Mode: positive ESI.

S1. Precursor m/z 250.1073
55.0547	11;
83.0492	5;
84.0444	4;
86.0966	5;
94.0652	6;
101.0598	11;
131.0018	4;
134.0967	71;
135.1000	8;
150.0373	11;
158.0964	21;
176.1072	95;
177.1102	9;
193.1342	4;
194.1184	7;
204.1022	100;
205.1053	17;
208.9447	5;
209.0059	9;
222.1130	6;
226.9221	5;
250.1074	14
Composition C13H16NO4+; not identified further. Confidence 1.00. Elutes at 68 s.
Peaks:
55.0547 = C4H7+ (C9H9NO4 lost)
83.0492 = C5H7O+ (C8H9NO3 lost)
86.0966 = C5H12N+ (C8H4O4 lost)
94.0652 = C6H8N+ (C7H8O4 lost)
101.0598 = C5H9O2+ (C8H7NO2 lost)
134.0967 = C9H12N+ (C4H4O4 lost)
158.0964 = C11H12N+ (C2H4O4 lost)
176.1072 = C11H14NO+ (C2H2O3 lost)
194.1184 = C11H16NO2+ (C2O2 lost)
204.1022 = C12H14NO2+ (CH2O2 lost)
222.1130 = C12H16NO3+ (CO lost)
250.1074 = C13H16NO4+ (precursor)

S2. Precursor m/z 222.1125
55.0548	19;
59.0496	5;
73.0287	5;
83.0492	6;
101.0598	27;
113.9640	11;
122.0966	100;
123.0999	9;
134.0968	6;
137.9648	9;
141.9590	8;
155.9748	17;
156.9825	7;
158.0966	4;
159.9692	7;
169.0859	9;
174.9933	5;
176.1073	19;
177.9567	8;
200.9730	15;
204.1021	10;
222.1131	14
C12H16NO3+; most likely C12H15NO3 as [M+H]+. No structure assigned. Confidence 0.90. Elutes at 70 s.
Peaks:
55.0548 = C4H7+ (C8H9NO3 lost)
59.0496 = C3H7O+ (C9H9NO2 lost)
73.0287 = C3H5O2+ (C9H11NO lost)
83.0492 = C5H7O+ (C7H9NO2 lost)
101.0598 = C5H9O2+ (C7H7NO lost)
122.0966 = C8H12N+ (C4H4O3 lost)
134.0968 = C9H12N+ (C3H4O3 lost)
158.0966 = C11H12N+ (CH2O2 + H2O lost)
169.0859 = C9H13O3+ (C3H3N lost)
176.1073 = C11H14NO+ (CH2O2 lost)
204.1021 = C12H14NO2+ (H2O lost)
222.1131 = C12H16NO3+ (precursor)

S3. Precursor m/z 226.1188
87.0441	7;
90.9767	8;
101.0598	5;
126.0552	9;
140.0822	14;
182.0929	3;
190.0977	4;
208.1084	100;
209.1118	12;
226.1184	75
C10H16N3O3+; most likely C10H15N3O3 as [M+H]+. No structure assigned. Confidence 0.98. Elutes at 71 s.
Possible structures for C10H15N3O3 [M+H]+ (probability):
O=C(O)CCCn1nc2n(c1=O)CCCC2, p=0.07
4-[(4-methoxy-6-methylpyrimidin-2-yl)amino]butanoic acid, COc1cc(C)nc(NCCCC(=O)O)n1, p=0.07
something else, p=0.86
Peaks:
87.0441 = C4H7O2+ (C6H9N3O lost)
101.0598 = C5H9O2+ (C5H7N3O lost)
126.0552 = C6H8NO2+ (C4H8N2O lost)
140.0822 = C6H10N3O+ (C4H6O2 lost)
190.0977 = C10H12N3O+ (2 H2O lost)
208.1084 = C10H14N3O2+ (H2O lost)
226.1184 = C10H16N3O3+ (precursor)

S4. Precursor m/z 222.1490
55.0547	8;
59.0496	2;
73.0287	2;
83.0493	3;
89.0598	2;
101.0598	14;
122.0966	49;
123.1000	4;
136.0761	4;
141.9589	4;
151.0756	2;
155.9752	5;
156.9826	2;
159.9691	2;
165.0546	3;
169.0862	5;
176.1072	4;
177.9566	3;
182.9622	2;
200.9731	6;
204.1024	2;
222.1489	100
Composition C13H20NO2+; not identified further. Confidence 0.98. Elutes at 72 s.
Peaks:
55.0547 = C4H7+ (C9H13NO2 lost)
73.0287 = C3H5O2+ (C10H15N lost)
83.0493 = C5H7O+ (C8H13NO lost)
101.0598 = C5H9O2+ (C8H11N lost)
122.0966 = C8H12N+ (C5H8O2 lost)
136.0761 = C8H10NO+ (C5H10O lost)
151.0756 = C9H11O2+ (C4H9N lost)
176.1072 = C11H14NO+ (C2H6O lost)
222.1489 = C13H20NO2+ (precursor)

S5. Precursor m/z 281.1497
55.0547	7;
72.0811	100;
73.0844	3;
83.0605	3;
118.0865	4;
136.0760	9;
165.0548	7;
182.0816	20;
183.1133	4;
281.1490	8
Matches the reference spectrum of Val-Tyr. Formula C14H20N2O4, ion [M+H]+, structure c1(O)ccc(CC(NC(=O)C(N)C(C)C)C(=O)O)cc1. (Carboxylic acids and derivatives). Elutes at 72 s.
Peaks:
55.0547 = C4H7+
72.0811 = C4H10N+ valine immonium
136.0760 = C8H10NO+ tyrosine immonium
165.0548 = C9H9O3+ (C5H12N2O lost)
182.0816 = C9H12NO3+ (C5H9NO lost)
281.1490 = C14H21N2O4+ (precursor)

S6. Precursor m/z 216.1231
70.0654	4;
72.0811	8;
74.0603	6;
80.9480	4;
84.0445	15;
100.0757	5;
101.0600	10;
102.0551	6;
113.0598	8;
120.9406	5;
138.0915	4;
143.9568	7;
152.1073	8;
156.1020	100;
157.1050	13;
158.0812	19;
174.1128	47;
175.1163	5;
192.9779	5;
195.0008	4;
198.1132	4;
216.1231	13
C10H18NO4+; most likely C10H17NO4 as [M+H]+. No structure assigned. Likely class: Carboxylic acids and derivatives. Confidence 0.85. Elutes at 73 s.
Peaks:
72.0811 = C4H10N+ (C6H8O4 lost)
74.0603 = C3H8NO+ (C7H10O3 lost)
84.0445 = C4H6NO+ (C6H12O3 lost)
100.0757 = C5H10NO+ (C5H8O3 lost)
101.0600 = C5H9O2+ (C5H9NO2 lost)
102.0551 = C4H8NO2+ (C6H10O2 lost)
113.0598 = C6H9O2+ (C4H9NO2 lost)
152.1073 = C9H14NO+ (CH2O2 + H2O lost)
156.1020 = C8H14NO2+ (C2H4O2 lost)
158.0812 = C7H12NO3+ (C3H6O lost)
174.1128 = C8H16NO3+ (C2H2O lost)
198.1132 = C10H16NO3+ (H2O lost)
216.1231 = C10H18NO4+ (precursor)

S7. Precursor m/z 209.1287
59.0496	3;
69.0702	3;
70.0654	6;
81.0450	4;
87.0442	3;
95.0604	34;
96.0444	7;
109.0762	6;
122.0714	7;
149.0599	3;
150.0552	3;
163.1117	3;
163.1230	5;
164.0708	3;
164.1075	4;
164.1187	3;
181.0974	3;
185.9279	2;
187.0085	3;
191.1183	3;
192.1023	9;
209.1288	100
Composition C11H17N2O2+; not identified further. Confidence 1.00. Elutes at 76 s.
Peaks:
59.0496 = C3H7O+ (C8H10N2O lost)
69.0702 = C5H9+ (C6H8N2O2 lost)
70.0654 = C4H8N+ (C7H9NO2 lost)
81.0450 = C4H5N2+ (C7H12O2 lost)
87.0442 = C4H7O2+ (C7H10N2 lost)
95.0604 = C5H7N2+ (C6H10O2 lost)
96.0444 = C5H6NO+ (C6H11NO lost)
109.0762 = C6H9N2+ (C5H8O2 lost)
149.0599 = C9H9O2+ (C2H8N2 lost)
150.0552 = C8H8NO2+ (C3H9N lost)
163.1230 = C10H15N2+ (CH2O2 lost)
164.0708 = C9H10NO2+ (C2H7N lost)
164.1075 = C10H14NO+ (CH3NO lost)
181.0974 = C9H13N2O2+ (C2H4 lost)
191.1183 = C11H15N2O+ (H2O lost)
192.1023 = C11H14NO2+ (NH3 lost)
209.1288 = C11H17N2O2+ (precursor)

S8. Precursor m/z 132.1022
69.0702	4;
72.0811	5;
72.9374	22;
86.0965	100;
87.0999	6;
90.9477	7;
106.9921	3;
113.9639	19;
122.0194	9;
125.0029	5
Composition C6H14NO2+; not identified further. Likely class: Carboxylic acids and derivatives. May be an in-source fragment. Confidence 1.00. Elutes at 78 s.
Peaks:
69.0702 = C5H9+ (CH5NO2 lost)
72.0811 = C4H10N+ (C2H4O2 lost)
86.0965 = C5H12N+ (CH2O2 lost)

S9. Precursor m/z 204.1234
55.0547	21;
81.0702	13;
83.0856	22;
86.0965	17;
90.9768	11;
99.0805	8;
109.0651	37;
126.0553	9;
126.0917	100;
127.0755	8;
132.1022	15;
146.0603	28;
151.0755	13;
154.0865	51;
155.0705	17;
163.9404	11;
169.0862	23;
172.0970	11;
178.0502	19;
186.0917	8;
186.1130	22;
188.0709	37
Composition C9H18NO4+; not identified further. Confidence 0.97. Elutes at 78 s.
Peaks:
55.0547 = C4H7+ (C5H11NO4 lost)
81.0702 = C6H9+ (C3H9NO4 lost)
83.0856 = C6H11+ (C3H7NO4 lost)
86.0965 = C5H12N+ (C4H6O4 lost)
99.0805 = C6H11O+ (C3H7NO3 lost)
109.0651 = C7H9O+ (C2H9NO3 lost)
126.0553 = C6H8NO2+ (C3H10O2 lost)
126.0917 = C7H12NO+ (C2H6O3 lost)
127.0755 = C7H11O2+ (C2H7NO2 lost)
132.1022 = C6H14NO2+ (C3H4O2 lost)
151.0755 = C9H11O2+ (2 H2O + NH3 lost)
154.0865 = C8H12NO2+ (CH6O2 lost)
155.0705 = C8H11O3+ (CH7NO lost)
169.0862 = C9H13O3+ (H2O + NH3 lost)
172.0970 = C8H14NO3+ (CH4O lost)
186.1130 = C9H16NO3+ (H2O lost)

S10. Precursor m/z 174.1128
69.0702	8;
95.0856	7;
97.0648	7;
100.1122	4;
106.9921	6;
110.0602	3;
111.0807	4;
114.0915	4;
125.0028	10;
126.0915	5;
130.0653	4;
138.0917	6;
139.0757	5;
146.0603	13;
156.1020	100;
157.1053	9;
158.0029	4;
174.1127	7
C8H16NO3+; most likely C8H15NO3 as [M+H]+. No structure assigned. Confidence 0.80. Elutes at 79 s.
Possible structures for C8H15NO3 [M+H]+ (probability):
8-amino-3-oxooctanoic acid, NCCCCCC(=O)CC(=O)O, p=0.10
something else, p=0.90
Peaks:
69.0702 = C5H9+ (C3H7NO3 lost)
95.0856 = C7H11+ (CH5NO3 lost)
97.0648 = C6H9O+ (C2H7NO2 lost)
100.1122 = C6H14N+ (C2H2O3 lost)
126.0915 = C7H12NO+ (CH4O2 lost)
138.0917 = C8H12NO+ (2 H2O lost)
139.0757 = C8H11O2+ (H2O + NH3 lost)
156.1020 = C8H14NO2+ (H2O lost)
174.1127 = C8H16NO3+ (precursor)

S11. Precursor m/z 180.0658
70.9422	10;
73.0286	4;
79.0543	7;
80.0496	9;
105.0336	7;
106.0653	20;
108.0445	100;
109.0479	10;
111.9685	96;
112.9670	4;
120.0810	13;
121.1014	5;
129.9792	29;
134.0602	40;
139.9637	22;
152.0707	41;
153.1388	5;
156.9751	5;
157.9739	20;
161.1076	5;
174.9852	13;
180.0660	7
Composition C9H10NO3+; not identified further. Confidence 0.98. Elutes at 86 s.
Possible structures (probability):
2-[2-formyl-5-(hydroxymethyl)pyrrol-1-yl]propanoic acid, CC(C(=O)O)n1c(C=O)ccc1CO as [M+H-H2O]+ (in silico), p=0.09
CC1C(=O)OCc2ccc(C=O)n21 as [M+H]+, p=0.08
something else, p=0.83
Peaks:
73.0286 = C3H5O2+ (C6H5NO lost)
79.0543 = C6H7+ (C3H3NO3 lost)
80.0496 = C5H6N+ (C4H4O3 lost)
105.0336 = C7H5O+ (C2H5NO2 lost)
106.0653 = C7H8N+ (C2H2O3 lost)
108.0445 = C6H6NO+ (C3H4O2 lost)
134.0602 = C8H8NO+ (CH2O2 lost)
152.0707 = C8H10NO2+ (CO lost)
180.0660 = C9H10NO3+ (precursor)

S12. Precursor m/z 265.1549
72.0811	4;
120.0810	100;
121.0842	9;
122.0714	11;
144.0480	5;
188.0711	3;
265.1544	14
Neutral formula C14H20N2O3 ([M+H]+); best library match Phenylalanylvaline, SMILES CC(C)C(NC(=O)C(N)Cc1ccccc1)C(=O)O. (Organic acids and derivatives > Carboxylic acids and derivatives). Elutes at 87 s.
Peaks:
72.0811 = C4H10N+ valine immonium
120.0810 = C8H10N+ phenylalanine immonium
265.1544 = C14H21N2O3+ (precursor)
